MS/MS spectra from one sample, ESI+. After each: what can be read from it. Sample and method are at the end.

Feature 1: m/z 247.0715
BIG PEAKS (above 30% of base peak)	219.0765 [C11H11N2O3+] 136.0393 [C7H6NO2+] 124.0869
MID-SIZE PEAKS (5-30%)	247.0718 [C12H11N2O4+ (precursor)] 191.0817 [C10H11N2O2+] 164.0339 [C8H6NO3+] 154.0499 [C7H8NO3+] 146.0237
SMALL PEAKS (below 5%)	229.0611 212.0314 148.0755
Composition C12H11N2O4+; not identified further. This ion alone may not settle the call. (p = 0.97). tR 8.6 min.

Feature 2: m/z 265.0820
BIG PEAKS (above 30% of base peak)	182.0448 [C8H8NO4+] 164.0341 [C8H6NO3+] 154.0499 [C7H8NO3+] 136.0392 [C7H6NO2+]
SMALL PEAKS (below 5%)	126.0549
Likely formula C12H12N2O5 ([M+H]+, ion C12H13N2O5+). (p = 0.72). tR 8.6 min.
Structure candidates, most likely first: Streptomyceamide B, CC1OC(=O)c2cccc(NC=O)c2OC(=O)C1N as [M+H]+ 0.20; CC1OC(=O)C1NC(=O)c1cccc(NC=O)c1O as [M+H]+ (in silico) 0.09; N-(3-formamido-2-hydroxybenzoyl)-l-threonine, CC(O)C(NC(=O)c1cccc(NC=O)c1O)C(=O)O as [M+H-H2O]+ 0.06; something else 0.65

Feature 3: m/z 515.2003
BIG PEAKS (above 30% of base peak)	352.1732 [C16H27NNaO6+] 186.0161 [C8H5NNaO3+]
MID-SIZE PEAKS (5-30%)	515.2021 [C24H32N2NaO9+ (precursor)] 287.0625 251.1262 [C12H20NaO4+] 149.0580 127.0754 [C7H11O2+] 124.0368 [C4H7NNaO2+]
SMALL PEAKS (below 5%)	212.0552 187.9559 181.0804 155.8603 81.9448
Level 3: C24H32N2O9 | [M+Na]+ | 2-ethyl-4-[(Z)-2-[(3-formamido-2-hydroxybenzoyl)amino]but-2-enoyl]oxy-3-(2-methylbutanoyloxy)pentanoic acid or isomer | CCC(=NC(=O)c1cccc(NC=O)c1O)C(=O)OC(C)C(OC(=O)C(C)CC)C(CC)C(=O)O. tR 8.6 min.

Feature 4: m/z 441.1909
BIG PEAKS (above 30% of base peak)	301.0706 [C16H13O6+] 183.0288 [C8H7O5+] 165.0182 [C8H5O4+]
MID-SIZE PEAKS (5-30%)	305.1383 [C17H21O5+] 191.0333 [C10H7O4+] 163.0391 [C9H7O3+]
SMALL PEAKS (below 5%)	423.1774 341.1004 328.8912 290.9031 226.7840 123.0439
Composition C25H29O7+; not identified further. Class: Flavonoids. (p = 1.00). tR 8.6 min.

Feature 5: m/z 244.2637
BIG PEAKS (above 30% of base peak)	244.2635 [C15H34NO+ (precursor)]
MID-SIZE PEAKS (5-30%)	85.1014 [C6H13+] 71.0858 [C5H11+] 62.0604 [C2H8NO+] 57.0704 [C4H9+]
SMALL PEAKS (below 5%)	226.2535 [C15H32N+] 142.9198 94.1092
Likely formula C15H33NO ([M+H]+, ion C15H34NO+). (p = 0.99). tR 8.6 min.
Structure candidates for C15H33NO [M+H]+, most likely first: 2-(tridecan-2-ylamino)ethanol, CCCCCCCCCCCC(C)NCCO 0.16; something else 0.84

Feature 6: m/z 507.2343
BIG PEAKS (above 30% of base peak)	219.0770 [C11H11N2O3+] 178.0499 [C9H8NO3+] 136.0391 [C7H6NO2+] 127.0754 [C7H11O2+]
MID-SIZE PEAKS (5-30%)	261.0868 [C13H13N2O4+] 243.0767 229.1427 [C12H21O4+] 196.0607 [C9H10NO4+] 160.0392 [C9H6NO2+] 154.0502 [C7H8NO3+] 109.0648 [C7H9O+] 81.0701 [C6H9+]
SMALL PEAKS (below 5%)	279.0963 122.9387 89.9116 73.9150 51.9865
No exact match. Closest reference: 2-ethyl-4-[(z)-2-[(3-formamido-2-hydroxybenzoyl)amino]but-2-enoyl]oxy-3-(2-methylbutanoyloxy)pentanoic acid, CC=C(NC(=O)c1cccc(NC=O)c1O)C(=O)OC(C)C(OC(=O)C(C)CC)C(CC)C(=O)O ([M+H]+ 493.2181), shifted by +14.0157 (+CH2). Ion C25H35N2O9+, neutral C25H34N2O9. Likely change: one more CH2 (methylated form or homolog). The link is tentative. tR 8.7 min.

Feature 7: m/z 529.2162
BIG PEAKS (above 30% of base peak)	352.1734 [C16H27NNaO6+] 200.0316 [C9H7NNaO3+]
MID-SIZE PEAKS (5-30%)	529.2138 [C25H34N2NaO9+ (precursor)] 251.1257 [C12H20NaO4+] 164.8082 127.0755 [C7H11O2+] 124.0372 [C4H7NNaO2+] 123.9787 118.8781
SMALL PEAKS (below 5%)	337.0867
Likely formula C25H34N2O9 ([M+Na]+, ion C25H34N2NaO9+). Class: Benzene and substituted derivatives. (p = 0.97). tR 8.7 min.
Structure candidates for C25H34N2O9 [M+Na]+, most likely first: CCC(C)C(=O)OC1C(C)OC(=O)C(NC(=O)c2cccc(NC(C)=O)c2O)C(C)OC(=O)C1CC (in silico) 0.10; CCC1C(=O)OC(C)C(NC(=O)c2cccc(NC(C)=O)c2O)C(=O)OC(C)C1OC(=O)CC(C)C (in silico) 0.10; something else 0.80

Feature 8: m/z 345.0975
BIG PEAKS (above 30% of base peak)	345.0981 [C18H17O7+ (precursor)] 330.0732 [C17H14O7+•] 303.1227 289.1065 [C16H17O5+]
MID-SIZE PEAKS (5-30%)	315.0487 271.0964 [C16H15O4+] 257.0810 [C15H13O4+] 243.1019 [C15H15O3+] 231.0652 [C13H11O4+] 229.0863 [C14H13O3+] 217.0496 [C12H9O4+] 215.0702 [C13H11O3+] 203.0340 [C11H7O4+]
SMALL PEAKS (below 5%)	285.1100 249.0756 [C13H13O5+] 215.0339 [C12H7O4+] 208.0260 178.1317 161.9117
Likely formula C18H16O7 ([M+H]+, ion C18H17O7+). (p = 0.98). tR 8.8 min.

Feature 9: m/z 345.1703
BIG PEAKS (above 30% of base peak)	345.1694 [C20H25O5+ (precursor)]
MID-SIZE PEAKS (5-30%)	330.0736 303.1227 [C17H19O5+] 289.1070 [C16H17O5+] 271.0962 [C16H15O4+] 257.0808 [C15H13O4+] 231.0652 [C13H11O4+] 229.0860 [C14H13O3+] 217.0496 [C12H9O4+] 215.0701 [C13H11O3+] 203.0334 [C11H7O4+]
SMALL PEAKS (below 5%)	324.2802 315.0495 285.1115 [C17H17O4+] 249.0757 [C13H13O5+] 243.1024 [C15H15O3+] 239.0693 235.0598 [C12H11O5+] 229.0495 213.0554 211.0750 175.0762 109.8528
Likely formula C20H24O5 ([M+H]+, ion C20H25O5+). Class: Coumarins and derivatives. (p = 0.98). tR 8.8 min.

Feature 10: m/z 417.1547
BIG PEAKS (above 30% of base peak)	221.0809 [C12H13O4+] 195.0651 [C10H11O4+]
MID-SIZE PEAKS (5-30%)	389.1585 [C21H25O7+] 249.0749 [C13H13O5+] 206.0569 [C11H10O4+•]
SMALL PEAKS (below 5%)	178.0625
Tentative composition C22H25O8+. (p = 0.80). tR 8.8 min.

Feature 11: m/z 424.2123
BIG PEAKS (above 30% of base peak)	424.2118 [C25H30NO5+ (precursor)] 352.1542 [C21H22NO4+]
MID-SIZE PEAKS (5-30%)	406.2025 [C25H28NO4+] 368.1497 [C21H22NO5+] 366.1689 [C22H24NO4+] 364.1537 [C22H22NO4+] 338.1365 294.0763 [C17H12NO4+] 284.0918 [C16H14NO4+] 228.0650 [C13H10NO3+]
SMALL PEAKS (below 5%)	241.1591 [C17H21O+] 99.0302
Likely formula C25H29NO5 ([M+H]+, ion C25H30NO5+). (p = 0.79). tR 8.8 min.

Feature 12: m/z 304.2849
BIG PEAKS (above 30% of base peak)	304.2847 [C17H38NO3+ (precursor)] 122.0811 [C4H12NO3+] 74.0603 [C3H8NO+]
MID-SIZE PEAKS (5-30%)	118.0862 [C5H12NO2+] 86.0601 [C4H8NO+] 85.1012 [C6H13+] 71.0858 [C5H11+] 58.0656 [C3H8N+] 57.0704 [C4H9+] 56.0499 [C3H6N+]
SMALL PEAKS (below 5%)	256.2641 [C16H34NO+] 162.1774 160.1611 149.0590 117.0502 60.0449
Composition C17H38NO3+; not identified further. (p = 0.96). tR 8.9 min.

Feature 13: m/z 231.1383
BIG PEAKS (above 30% of base peak)	231.1380 [C15H19O2+ (precursor)] 161.0597 [C10H9O2+]
MID-SIZE PEAKS (5-30%)	213.1277 [C15H17O+] 187.1115 [C13H15O+] 143.0491 [C10H7O+] 133.0646 [C9H9O+]
SMALL PEAKS (below 5%)	229.1224 215.1077 203.1435 201.1271 [C14H17O+] 195.1168 [C15H15+] 189.1271 [C13H17O+] 185.1320 175.0748 171.1165 171.0804 169.1009 159.1164 155.0853 145.1001 143.0854 129.1384 119.0859 119.0491 [C8H7O+] 105.0699 [C8H9+]
Composition C15H19O2+; not identified further. (p = 0.99). tR 9.0 min.

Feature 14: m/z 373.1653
BIG PEAKS (above 30% of base peak)	195.0652 [C10H11O4+]
MID-SIZE PEAKS (5-30%)	373.1646 [C21H25O6+ (precursor)] 205.0860 [C12H13O3+] 177.0548 [C10H9O3+]
SMALL PEAKS (below 5%)	163.0389
Composition C21H25O6+; not identified further. Class: Linear 1,3-diarylpropanoids. (p = 0.98). tR 9.1 min.

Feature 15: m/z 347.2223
BIG PEAKS (above 30% of base peak)	99.0805 [C6H11O+] 71.0858 [C5H11+]
MID-SIZE PEAKS (5-30%)	347.2212 [C21H31O4+ (precursor)] 249.1485 [C15H21O3+] 231.1378 [C15H19O2+] 213.1274 [C15H17O+] 203.1428 [C14H19O+] 175.0761 [C11H11O2+]
SMALL PEAKS (below 5%)	219.1372 [C14H19O2+] 161.0601 147.0805 121.0642 117.9305 109.0283 [C6H5O2+] 69.0700
Composition C21H31O4+; not identified further. (p = 1.00). tR 9.3 min.

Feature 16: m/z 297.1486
BIG PEAKS (above 30% of base peak)	297.1490 [C19H21O3+ (precursor)] 255.1020 [C16H15O3+] 241.0861 [C15H13O3+]
MID-SIZE PEAKS (5-30%)	250.9389 246.7346 232.9280 223.0753 [C15H11O2+]
SMALL PEAKS (below 5%)	143.9784 80.9273
Likely formula C19H20O3 ([M+H]+, ion C19H21O3+). Class: Coumarins and derivatives. (p = 0.91). tR 9.4 min.
Structure candidates for C19H20O3 [M+H]+, most likely first: Dimethyl allyl xanthyletin, C=CC(C)(C)c1cc2cc3c(cc2oc1=O)OC(C)(C)C=C3 0.09; exo-Dehydrochalepin, C=CC(C)(C)c1cc2cc3c(cc2oc1=O)OC(C(=C)C)C3 0.04; something else 0.87

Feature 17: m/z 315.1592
BIG PEAKS (above 30% of base peak)	315.1589 [C19H23O4+ (precursor)] 297.1484 255.1015 [C16H15O3+] 241.0859 [C15H13O3+]
MID-SIZE PEAKS (5-30%)	273.1120 [C16H17O4+] 259.0963 [C15H15O4+] 237.0909 [C16H13O2+] 223.0753
SMALL PEAKS (below 5%)	240.0780 226.0623 213.0909 [C14H13O2+] 179.0856 [C14H11+]
[M+H]+ of C19H22O4. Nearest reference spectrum 6-(1,1-dimethylallyl)-2-(1-hydroxy-1-methylethyl)-2,3-dihydro-7h-furo[3,2-g]chromen-7-one, C=CC(C)(C)c1cc2cc3c(cc2oc1=O)OC(C(C)(C)O)C3; the fit is partial, so an isomer is as likely. tR 9.4 min.

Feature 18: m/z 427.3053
BIG PEAKS (above 30% of base peak)	409.2949 [C24H41O5+] 391.2825 251.2007 [C16H27O2+] 237.1479 [C14H21O3+] 233.1912 215.1792 [C16H23+] 195.1744 [C13H23O+] 177.1637 [C13H21+] 169.0856 [C9H13O3+] 135.1168 [C10H15+] 123.1167 [C9H15+] 121.1012 [C9H13+] 109.1010 [C8H13+] 107.0857 [C8H11+] 97.1011 [C7H13+] 95.0855 [C7H11+] 93.0701 [C7H9+] 81.0701 [C6H9+] 69.0701 [C5H9+] 67.0545 [C5H7+]
MID-SIZE PEAKS (5-30%)	153.0908 [C9H13O2+] 133.1010 [C10H13+] 123.0805 [C8H11O+] 119.0855 [C9H11+] 105.0701 [C8H9+] 95.0492 [C6H7O+] 83.0855 [C6H11+] 59.0496 [C3H7O+]
Tentative composition C24H43O6+. (p = 0.69). tR 9.4 min.

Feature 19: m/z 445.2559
BIG PEAKS (above 30% of base peak)	445.2550 [C24H38NaO6+ (precursor)] 385.2349 [C22H34NaO4+] 325.2140 [C20H30NaO2+]
MID-SIZE PEAKS (5-30%)	81.0702 [C6H9+]
SMALL PEAKS (below 5%)	143.0855 [C11H11+] 120.9770 95.0859 93.0701 [C7H9+] 81.9740
Likely formula C24H38O6 ([M+Na]+, ion C24H38NaO6+). Class: Prenol lipids. (p = 0.99). tR 9.4 min.

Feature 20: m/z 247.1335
BIG PEAKS (above 30% of base peak)	247.1332 [C15H19O3+ (precursor)] 229.1226 [C15H17O2+] 185.1326 [C14H17+] 143.0856 [C11H11+] 124.0870 81.0701 [C6H9+]
MID-SIZE PEAKS (5-30%)	211.1116 [C15H15O+] 203.1067 [C13H15O2+] 201.1276 [C14H17O+] 187.0755 [C12H11O2+] 183.1174 [C14H15+] 177.0545 [C10H9O3+] 175.0752 [C11H11O2+] 173.1329 [C13H17+] 173.0598 [C11H9O2+] 170.1091 163.0756 [C10H11O2+] 161.0599 [C10H9O2+] 159.1173 [C12H15+] 157.1015 [C12H13+] 149.0597 [C9H9O2+] 145.1010 [C11H13+] 145.0647 [C10H9O+] 133.0647 [C9H9O+] 131.0855 [C10H11+] 119.0854 [C9H11+] 105.0701 [C8H9+] 99.0806 [C6H11O+]
Composition C15H19O3+; not identified further. (p = 1.00). tR 9.6 min.

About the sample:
Instrument: Q Exactive
Preparation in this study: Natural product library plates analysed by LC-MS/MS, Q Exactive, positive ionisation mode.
Method: Q Exactive, positive mode
Material: natural product library plate
Dataset: NIH NPAC ACONN Natural Products - Q-Exactive - Positive
Tags: Natural Products
